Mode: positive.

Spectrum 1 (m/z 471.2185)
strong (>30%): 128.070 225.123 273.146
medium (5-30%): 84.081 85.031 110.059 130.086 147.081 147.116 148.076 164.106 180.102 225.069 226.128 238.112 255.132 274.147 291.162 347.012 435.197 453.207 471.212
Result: Ion formula C18H35N2O12+; adduct and structure open. Estimated probability 0.98. It comes off at 0.3 min.
Peak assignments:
84.081 C5H10N+
128.070 C6H10NO2+
130.086 C6H12NO2+
147.116 C11H15+
148.076 C9H10NO+
164.106 C10H14NO+
180.102 C10H14NO2+
225.123 C11H17N2O3+
435.197 C18H31N2O10+ (2 H2O lost)
453.207 C18H33N2O11+ (H2O lost)

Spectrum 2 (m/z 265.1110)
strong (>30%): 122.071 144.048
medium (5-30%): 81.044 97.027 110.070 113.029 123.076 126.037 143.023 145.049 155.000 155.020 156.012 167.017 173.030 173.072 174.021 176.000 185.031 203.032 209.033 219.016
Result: Ion formula C12H17N4OS+; adduct and structure open. Class: Diazines. Estimated probability 0.99. It comes off at 0.4 min.
Peak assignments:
81.044 C4H5N2+ (C8H12N2OS lost)
110.070 C5H8N3+ (C7H9NOS lost)
122.071 C6H8N3+ (C6H9NOS lost)
126.037 C6H8NS+ (C6H9N3O lost)
144.048 C6H10NOS+ (C6H7N3 lost)

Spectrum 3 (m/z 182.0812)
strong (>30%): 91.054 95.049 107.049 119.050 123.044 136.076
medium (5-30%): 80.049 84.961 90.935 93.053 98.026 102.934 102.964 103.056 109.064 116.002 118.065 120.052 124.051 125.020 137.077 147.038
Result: C9H11NO3, [M+H]+: Tyrosine or an isomer (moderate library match). NC(Cc1ccc(O)cc1)C(=O)O. (Organic acids and derivatives / Carboxylic acids and derivatives). It comes off at 0.4 min.
Peak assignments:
91.054 C7H7+ (C2H5NO3 lost)
95.049 C6H7O+ (C3H5NO2 lost)
107.049 C7H7O+ (C2H5NO2 lost)
109.064 C7H9O+ (C2H3NO2 lost)
118.065 C8H8N+ (CH2O2 + H2O lost)
119.050 C8H7O+ (CH5NO2 lost)
123.044 C7H7O2+ (C2H5NO lost)
136.076 C8H10NO+ (CH2O2 lost)

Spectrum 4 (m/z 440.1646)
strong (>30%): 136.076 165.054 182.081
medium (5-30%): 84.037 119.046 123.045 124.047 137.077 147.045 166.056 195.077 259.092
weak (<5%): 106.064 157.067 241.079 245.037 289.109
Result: C19H26N3O9+; most likely C19H25N3O9 as [M+H]+. No structure assigned. Class: Carboxylic acids and derivatives. Estimated probability 0.95. It comes off at 0.5 min.
Peak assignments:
106.064 C7H8N+
136.076 C8H10NO+
165.054 C9H9O3+
182.081 C9H12NO3+
195.077 C9H11N2O3+
259.092 C10H15N2O6+ (C9H11NO3 lost)
Candidates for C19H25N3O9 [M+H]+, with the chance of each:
Glu-Glu-Tyr, NC(CCC(=O)O)C(=O)NC(CCC(=O)O)C(=O)NC(Cc1ccc(O)cc1)C(=O)O 0.30
other 0.70

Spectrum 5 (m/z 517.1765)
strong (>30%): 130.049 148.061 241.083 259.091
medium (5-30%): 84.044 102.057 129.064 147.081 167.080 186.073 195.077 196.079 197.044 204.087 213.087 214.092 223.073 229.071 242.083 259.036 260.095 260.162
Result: Ion formula C20H29N4O12+; adduct and structure open. Class: Carboxylic acids and derivatives. Estimated probability 0.92. It comes off at 0.5 min.
Peak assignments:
84.044 C4H6NO+
130.049 C5H8NO3+
147.081 C10H11O+
148.061 C5H10NO4+
195.077 C9H11N2O3+
197.044 C9H9O5+
204.087 C8H14NO5+
213.087 C9H13N2O4+
241.083 C10H13N2O5+
259.091 C10H15N2O6+

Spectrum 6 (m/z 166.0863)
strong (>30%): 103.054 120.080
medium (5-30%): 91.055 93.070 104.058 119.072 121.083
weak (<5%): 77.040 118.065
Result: [M+H]+ of Phenylalanine (C9H11NO2); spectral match. NC(Cc1ccccc1)C(=O)O Isomers are not excluded. Compound class: Carboxylic acids and derivatives. It comes off at 0.6 min.
Peak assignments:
91.055 C7H7+ benzyl/tropylium
93.070 C7H9+ (piece *Cc1ccccc1)
103.054 C8H7+ (CH5NO2 lost)
120.080 C8H10N+ phenylalanine immonium

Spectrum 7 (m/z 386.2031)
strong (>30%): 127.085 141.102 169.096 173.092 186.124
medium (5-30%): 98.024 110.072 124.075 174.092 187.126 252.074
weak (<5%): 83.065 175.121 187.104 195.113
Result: C16H28N5O6+; most likely C16H27N5O6 as [M+H]+. No structure assigned. Estimated probability 0.95. It comes off at 0.7 min.
Peak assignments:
98.024 C4H4NO2+
110.072 C5H8N3+
124.075 C7H10NO+
141.102 C7H13N2O+
169.096 C8H13N2O2+
173.092 C7H13N2O3+
174.092 C11H12NO+
186.124 C8H16N3O2+
195.113 C10H15N2O2+ (C6H13N3O4 lost)
Candidates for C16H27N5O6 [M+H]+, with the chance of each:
CC(C)C(NC(=O)C(N)CC(N)=O)C(=O)N1CCCC1C(=O)NCC(=O)O (in silico) 0.18
other 0.82

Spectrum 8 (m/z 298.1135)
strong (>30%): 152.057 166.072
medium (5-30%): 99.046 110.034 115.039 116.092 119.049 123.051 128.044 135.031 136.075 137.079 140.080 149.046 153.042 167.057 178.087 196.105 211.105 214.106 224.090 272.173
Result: Ion formula C11H16N5O5+; adduct and structure open. Class: Purine nucleosides. Estimated probability 1.00. It comes off at 0.7 min.
Peak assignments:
110.034 C4H4N3O+ (C7H12N2O4 lost)
115.039 C5H7O3+ (C6H9N5O2 lost)
119.049 C8H7O+ (C3H9N5O4 lost)
136.075 C8H10NO+ (C3H6N4O4 lost)
149.046 C6H5N4O+ (C5H11NO4 lost)
152.057 C5H6N5O+ (C6H10O4 lost)
153.042 C7H7NO3+•
166.072 C6H8N5O+ (C5H8O4 lost)
167.057 C6H7N4O2+ (C5H9NO3 lost)

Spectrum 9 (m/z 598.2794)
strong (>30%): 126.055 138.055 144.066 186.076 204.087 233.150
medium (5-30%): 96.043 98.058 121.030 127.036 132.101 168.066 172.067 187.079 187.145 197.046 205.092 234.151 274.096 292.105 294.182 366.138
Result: C24H44N3O14+; most likely C24H43N3O14 as [M+H]+. No structure assigned. Class: Organooxygen compounds. Estimated probability 0.96. It comes off at 0.8 min.
Peak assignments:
126.055 C6H8NO2+
132.101 C6H14NO2+
138.055 C7H8NO2+
144.066 C6H10NO3+
168.066 C8H10NO3+
186.076 C8H12NO4+
204.087 C8H14NO5+
233.150 C10H21N2O4+
294.182 C15H24N3O3+
366.138 C14H24NO10+
Candidates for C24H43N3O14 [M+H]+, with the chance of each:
CCC(C)C(NC(=O)C(N)C(C)OC1OC(CO)C(O)C(OC2OC(CO)C(O)C(O)C2O)C1NC(C)=O)C(=O)O (in silico) 0.08
CC(=O)NC1C(OC(C)C(N)C(=O)NC(CC(C)C)C(=O)O)OC(CO)C(O)C1OC1OC(CO)C(O)C(O)C1O (in silico) 0.04
other 0.88

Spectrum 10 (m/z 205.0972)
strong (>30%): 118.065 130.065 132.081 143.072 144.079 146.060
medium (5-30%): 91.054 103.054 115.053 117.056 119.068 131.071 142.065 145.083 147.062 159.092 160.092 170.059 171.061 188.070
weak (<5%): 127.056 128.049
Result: [M+H]+ of Tryptophan (C11H12N2O2); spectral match. c1cccc2c(CC(N)C(=O)O)c[nH]c12 Stereochemistry is not determined. Class: Indoles and derivatives. It comes off at 1.2 min.
Peak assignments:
91.054 C7H7+ (C4H6N2O2 lost)
117.056 C8H7N+•
118.065 C8H8N+ (piece *c1c[nH]c2ccccc12)
130.065 C9H8N+ indolylmethyl (quinolinium)
132.081 C9H10N+ (piece *Cc1c[nH]c2ccccc12)
142.065 C10H8N+ (CH5NO2 lost)
143.072 C10H9N+•
146.060 C9H8NO+ (C2H5NO lost)
159.092 C10H11N2+ tryptophan immonium
170.059 C11H8NO+ (H2O + NH3 lost)
188.070 C11H10NO2+ (NH3 lost)

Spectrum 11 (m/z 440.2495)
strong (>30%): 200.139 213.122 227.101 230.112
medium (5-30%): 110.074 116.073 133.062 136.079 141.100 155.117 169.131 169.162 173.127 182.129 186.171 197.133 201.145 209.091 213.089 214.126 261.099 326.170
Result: No annotation. It comes off at 1.2 min.

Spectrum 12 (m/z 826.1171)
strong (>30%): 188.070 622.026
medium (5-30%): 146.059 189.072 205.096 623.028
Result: Not annotated. It comes off at 1.2 min.

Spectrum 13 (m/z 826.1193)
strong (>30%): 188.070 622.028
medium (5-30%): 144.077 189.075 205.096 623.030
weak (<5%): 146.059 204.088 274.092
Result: No confident match or formula. It comes off at 1.3 min.

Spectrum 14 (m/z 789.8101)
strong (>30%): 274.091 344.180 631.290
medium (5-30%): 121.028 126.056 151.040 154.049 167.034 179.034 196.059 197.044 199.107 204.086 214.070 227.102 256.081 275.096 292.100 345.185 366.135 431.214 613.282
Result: No confident match or formula. It comes off at 1.6 min.

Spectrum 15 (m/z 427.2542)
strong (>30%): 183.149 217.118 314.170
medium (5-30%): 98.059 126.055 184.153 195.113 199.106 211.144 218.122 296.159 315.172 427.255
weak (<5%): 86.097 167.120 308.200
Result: C20H35N4O6+; most likely C20H34N4O6 as [M+H]+. No structure assigned. Class: Polypeptides. Estimated probability 0.96. It comes off at 1.6 min.
Peak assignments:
86.097 C5H12N+
98.059 C5H8NO+
126.055 C6H8NO2+
183.149 C10H19N2O+
195.113 C10H15N2O2+
211.144 C11H19N2O2+
217.118 C9H17N2O4+
296.159 C14H22N3O4+ (C6H13NO2 lost)
314.170 C14H24N3O5+ (C6H11NO lost)
427.255 C20H35N4O6+ precursor
Candidates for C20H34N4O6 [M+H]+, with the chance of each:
CC(C)CC(N)C(=O)N1CCCC1C(=O)N1CCCC1C(=O)NC(C(=O)O)C(C)O (in silico) 0.12
CCC(C)C(N)C(=O)N1CCCC1C(=O)N1CCCC1C(=O)NC(C(=O)O)C(C)O (in silico) 0.08
other 0.80

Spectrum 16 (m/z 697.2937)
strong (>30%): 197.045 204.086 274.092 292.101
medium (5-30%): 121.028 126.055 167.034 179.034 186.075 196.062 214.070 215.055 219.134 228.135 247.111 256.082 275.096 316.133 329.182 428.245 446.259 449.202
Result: No confident match or formula. It comes off at 1.6 min.

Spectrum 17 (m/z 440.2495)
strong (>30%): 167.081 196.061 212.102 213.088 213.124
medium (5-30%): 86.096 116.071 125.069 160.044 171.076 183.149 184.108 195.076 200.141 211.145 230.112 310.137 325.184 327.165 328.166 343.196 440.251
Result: C20H34N5O6+; most likely C20H33N5O6 as [M+H]+. No structure assigned. Estimated probability 0.97. It comes off at 1.7 min.
Peak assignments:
86.096 C5H12N+
116.071 C5H10NO2+
167.081 C8H11N2O2+
171.076 C7H11N2O3+
183.149 C10H19N2O+
184.108 C8H14N3O2+
195.076 C9H11N2O3+
211.145 C11H19N2O2+
212.102 C9H14N3O3+
213.124 C10H17N2O3+
327.165 C14H23N4O5+ (C6H11NO lost)
343.196 C15H27N4O5+ (C5H7NO lost)
440.251 C20H34N5O6+ precursor
Candidates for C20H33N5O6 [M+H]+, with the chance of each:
CCC(C)C(N)C(=O)N1CCCC1C(=O)NC(CC(N)=O)C(=O)N1CCCC1C(=O)O (in silico) 0.07
CC(C)CC(N)C(=O)N1CCCC1C(=O)NC(CC(N)=O)C(=O)N1CCCC1C(=O)O (in silico) 0.05
other 0.88

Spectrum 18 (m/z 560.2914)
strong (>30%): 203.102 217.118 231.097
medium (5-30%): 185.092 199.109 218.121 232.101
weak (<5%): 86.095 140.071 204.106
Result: C24H42N5O10+; most likely C24H41N5O10 as [M+H]+. No structure assigned. Class: Polypeptides. Estimated probability 0.98. It comes off at 1.8 min.
Peak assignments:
140.071 C7H10NO2+
185.092 C8H13N2O3+
203.102 C8H15N2O4+
217.118 C9H17N2O4+
231.097 C9H15N2O5+
Candidates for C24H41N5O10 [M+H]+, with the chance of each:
CCC(C)C(NC(=O)C(CCC(=O)O)NC(=O)C(N)C(C)O)C(=O)N1CCCC1C(=O)NC(C(=O)O)C(C)O (in silico) 0.12
CC(C)CC(NC(=O)C(CCC(=O)O)NC(=O)C(N)C(C)O)C(=O)N1CCCC1C(=O)NC(C(=O)O)C(C)O (in silico) 0.07
other 0.81

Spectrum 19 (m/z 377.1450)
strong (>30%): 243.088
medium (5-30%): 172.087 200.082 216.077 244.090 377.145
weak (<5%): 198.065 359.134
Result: [M+H]+ of C17H20N4O6. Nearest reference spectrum Riboflavin, Cc1cc2nc3c(=O)[nH]c(=O)nc-3n(CC(O)C(O)C(O)CO)c2cc1C; the fit is partial, so an isomer is as likely. (Organoheterocyclic compounds / Pteridines and derivatives). It comes off at 1.8 min.
Peak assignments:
172.087 C10H10N3+
198.065 C11H8N3O+ (C6H13NO5 lost)
200.082 C11H10N3O+ (C6H11NO5 lost)
216.077 C11H10N3O2+ (C6H11NO4 lost)
243.088 C12H11N4O2+ (C5H10O4 lost)
377.145 C17H21N4O6+ precursor

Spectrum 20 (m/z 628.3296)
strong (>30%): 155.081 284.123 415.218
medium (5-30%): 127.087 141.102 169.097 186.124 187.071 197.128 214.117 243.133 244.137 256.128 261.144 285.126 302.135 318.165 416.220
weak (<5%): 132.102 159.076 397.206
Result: C27H46N7O10+; most likely C27H45N7O10 as [M+H]+. No structure assigned. Estimated probability 0.98. It comes off at 1.9 min.
Peak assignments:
127.087 C6H11N2O+
132.102 C6H14NO2+
141.102 C7H13N2O+
155.081 C7H11N2O2+
159.076 C6H11N2O3+
169.097 C8H13N2O2+
186.124 C8H16N3O2+
187.071 C7H11N2O4+
197.128 C10H17N2O2+
243.133 C11H19N2O4+
256.128 C11H18N3O4+
261.144 C11H21N2O5+
284.123 C12H18N3O5+
415.218 C18H31N4O7+
Candidates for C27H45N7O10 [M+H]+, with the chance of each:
CCC(C)C(NC(=O)C(CCC(=O)O)NC(=O)CNC(=O)C1CCCN1C(=O)C(NC(=O)C(N)CC(N)=O)C(C)C)C(=O)O (in silico) 0.08
CC(C)CC(NC(=O)C(CCC(=O)O)NC(=O)CNC(=O)C1CCCN1C(=O)C(NC(=O)C(N)CC(N)=O)C(C)C)C(=O)O (in silico) 0.03
other 0.89

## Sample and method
Organism or sample type: Mus musculus
Mass spectrometer: impact
Genotype: ApoE knockout
Material: feces
Project: ApoE-Knockout Mice Hypoxia Antibiotics
Keywords: Fecal, Mouse, Hypoxia
